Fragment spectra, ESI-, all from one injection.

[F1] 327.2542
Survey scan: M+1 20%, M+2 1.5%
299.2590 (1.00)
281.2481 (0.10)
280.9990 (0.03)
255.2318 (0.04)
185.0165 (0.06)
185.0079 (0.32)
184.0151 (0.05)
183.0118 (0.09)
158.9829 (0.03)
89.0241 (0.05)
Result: Ion formula C19H35O4-; adduct and structure open. Class: Fatty Acyls. Estimated probability 1.00. Elutes at 692 s. Collision energy 35.
Fragment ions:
  89.0241 = C3H5O3-
  255.2318 = C16H31O2-
  281.2481 = C18H33O2-
  299.2590 = C18H35O3-

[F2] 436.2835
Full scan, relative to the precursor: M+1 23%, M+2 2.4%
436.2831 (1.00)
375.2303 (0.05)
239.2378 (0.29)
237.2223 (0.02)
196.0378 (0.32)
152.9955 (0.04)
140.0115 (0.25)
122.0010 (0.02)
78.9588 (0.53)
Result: Ion formula C21H43NO6P-; adduct and structure open. Class: Glycerophospholipids. Estimated probability 1.00. Elutes at 692 s. Collision energy 35.
Fragment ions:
  78.9588 = O3P-
  140.0115 = C2H7NO4P-
  152.9955 = C3H6O5P-
  196.0378 = C5H11NO5P-
  237.2223 = C16H29O-
  239.2378 = C16H31O-
  375.2303 = C19H36O5P-
  436.2831 = C21H43NO6P- precursor

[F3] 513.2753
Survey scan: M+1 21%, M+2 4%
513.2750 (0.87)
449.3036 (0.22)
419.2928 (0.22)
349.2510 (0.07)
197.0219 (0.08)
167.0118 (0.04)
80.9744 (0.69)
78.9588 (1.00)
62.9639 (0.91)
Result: The ion is best explained as C23H47O8P2-. Elutes at 695 s. Collision energy 35.
Fragment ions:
  78.9588 = O3P-
  80.9744 = H2O3P-
  349.2510 = C18H38O4P-
  419.2928 = C22H44O5P-
  513.2750 = C23H47O8P2- precursor

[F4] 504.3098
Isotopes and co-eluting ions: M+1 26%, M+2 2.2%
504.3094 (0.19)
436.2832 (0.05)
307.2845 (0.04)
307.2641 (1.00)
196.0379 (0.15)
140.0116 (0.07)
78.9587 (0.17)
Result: Lipid: LPE 20:2 (C25H48NO7P, [M-H]-). Elutes at 697 s. Collision energy 35.
Fragment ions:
  78.9587 = O3P-
  140.0116 = C2H7NO4P-
  196.0379 = C5H11NO5P-
  307.2641 = C20H35O2-
  436.2832 = C21H43NO6P-
  504.3094 = C25H47NO7P- precursor

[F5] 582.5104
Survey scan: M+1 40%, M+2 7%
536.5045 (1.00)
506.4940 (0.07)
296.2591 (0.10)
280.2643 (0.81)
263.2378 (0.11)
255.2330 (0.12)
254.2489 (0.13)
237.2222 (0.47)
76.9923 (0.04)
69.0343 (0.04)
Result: Ion formula C35H68NO5-; adduct and structure open. Class: Sphingolipids. Estimated probability 1.00. Elutes at 698 s. Collision energy 35.
Fragment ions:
  237.2222 = C16H29O-
  254.2489 = C16H32NO-
  255.2330 = C16H31O2-
  263.2378 = C18H31O-
  280.2643 = C18H34NO-
  296.2591 = C18H34NO2-
  506.4940 = C33H64NO2-
  536.5045 = C34H66NO3-

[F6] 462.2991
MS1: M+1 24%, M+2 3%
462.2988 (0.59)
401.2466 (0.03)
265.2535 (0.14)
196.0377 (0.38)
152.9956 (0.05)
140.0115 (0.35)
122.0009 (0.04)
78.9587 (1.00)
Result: Likely formula C23H46NO6P ([M-H]-, ion C23H45NO6P-). Class: Glycerophospholipids. Estimated probability 1.00. Elutes at 700 s. Collision energy 35.
Fragment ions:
  78.9587 = O3P-
  122.0009 = C2H5NO3P-
  140.0115 = C2H7NO4P-
  152.9956 = C3H6O5P-
  196.0377 = C5H11NO5P-
  265.2535 = C18H33O-
  462.2988 = C23H45NO6P- precursor

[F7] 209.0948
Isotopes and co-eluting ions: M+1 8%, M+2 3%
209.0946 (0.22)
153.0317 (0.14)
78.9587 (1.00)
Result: Likely formula C8H19O4P ([M-H]-, ion C8H18O4P-). Class: Organic phosphoric acids and derivatives. Estimated probability 0.86. Elutes at 700 s. Collision energy 35.
Fragment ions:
  78.9587 = O3P-
  153.0317 = C4H10O4P-
  209.0946 = C8H18O4P- precursor
Possible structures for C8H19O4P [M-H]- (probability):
  Di-n-butyl phosphate, CCCCOP(=O)(O)OCCCC, p=0.16
  Octyl dihydrogen phosphate, CCCCCCCCOP(=O)(O)O, p=0.06
  none of these, p=0.78

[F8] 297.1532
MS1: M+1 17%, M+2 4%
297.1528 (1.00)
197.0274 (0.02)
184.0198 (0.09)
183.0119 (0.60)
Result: Likely formula C16H26O3S ([M-H]-, ion C16H25O3S-). Class: Benzene and substituted derivatives. Estimated probability 1.00. Elutes at 703 s. Collision energy 35.
Fragment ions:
  183.0119 = C8H7O3S-
  184.0198 = C8H8O3S-•
  297.1528 = C16H25O3S- precursor
Possible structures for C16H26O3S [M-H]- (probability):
  4-decan-3-ylbenzenesulfonic acid, CCCCCCCC(CC)c1ccc(S(=O)(=O)O)cc1, p=0.19
  4-decan-2-ylbenzenesulfonic acid, CCCCCCCCC(C)c1ccc(S(=O)(=O)O)cc1, p=0.07
  4-decylbenzenesulfonic acid, CCCCCCCCCCc1ccc(S(=O)(=O)O)cc1, p=0.05
  4-decan-5-ylbenzenesulfonic acid, CCCCCC(CCCC)c1ccc(S(=O)(=O)O)cc1, p=0.04
  C10-LAS, CCCCCCC(CCC)c1ccc(S(=O)(=O)O)cc1, p=0.04
  none of these, p=0.61

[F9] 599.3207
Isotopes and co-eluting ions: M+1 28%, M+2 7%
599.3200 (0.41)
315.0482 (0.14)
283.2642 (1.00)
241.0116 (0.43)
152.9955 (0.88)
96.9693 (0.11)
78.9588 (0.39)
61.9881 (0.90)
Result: [M-H]- of LPI 18:0, C27H53O12P (rule-based lipid annotation). Branching and the place of the chain on the backbone are not determined. Elutes at 704 s. Collision energy 35.
Fragment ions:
  78.9588 = O3P-
  96.9693 = H2O4P-
  152.9955 = C3H6O5P-
  241.0116 = C6H10O8P-
  283.2642 = C18H35O2-
  315.0482 = C9H16O10P-
  599.3200 = C27H52O12P- precursor

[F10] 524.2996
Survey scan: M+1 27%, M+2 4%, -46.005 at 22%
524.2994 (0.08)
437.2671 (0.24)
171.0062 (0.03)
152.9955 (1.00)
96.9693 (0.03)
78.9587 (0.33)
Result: Lipid LPS 18:0 (C24H48NO9P, [M-H]-), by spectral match. The spectrum gives chain length, not branching or attachment site. (lysophosphatidylserine). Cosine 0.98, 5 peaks. Elutes at 706 s. Collision energy 35.
Fragment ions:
  78.9587 = O3P-
  152.9955 = C3H6O5P-
  171.0062 = C3H8O6P-
  437.2671 = C21H42O7P-
  524.2994 = C24H47NO9P- precursor

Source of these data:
Sample origin: Homo sapiens
MS platform: Thermo Fusion Tribrid Orbitrap
Run details: treatment: after FMT-AID; clinical group: ulcerative colitis; material: colon biopsy; sample source: Biopsy; factor: Post-FMT
Dataset: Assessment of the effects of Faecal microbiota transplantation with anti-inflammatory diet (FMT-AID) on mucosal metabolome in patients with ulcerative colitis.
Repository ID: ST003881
